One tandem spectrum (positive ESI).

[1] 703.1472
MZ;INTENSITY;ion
229.047;100;C11H10NaO4+
207.065;86;C11H11O4+
91.055;61;C7H7+
119.049;53;C8H7O+
157.011;45;C4H6NaO5+
175.039;43;C10H7O3+
147.044;42;C9H7O2+
363.069;8;C15H16NaO9+
65.039;6;C5H5+
132.021;5;
Composition C30H32NaO18+; not identified further. Class: Cinnamic acids and derivatives. Observed at 446 s.
Chance of each structure for C15H16O9 [2M+Na]+: 30% Sinapoyl malate, COc1cc(C=CC(=O)OC(CC(=O)O)C(=O)O)cc(OC)c1O; 70% not listed

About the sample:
Species: Arabidopsis thaliana
MS platform: Q Exactive
Material: leaves
Genotype: wild type (Col)
Setting: far-red enriched light
Extract: methanol-water (1:1)
Treatment: wounding
Time: 0 h after wounding
Method: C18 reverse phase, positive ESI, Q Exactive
Title: Athaliana WT mutant 0-6h positive mode
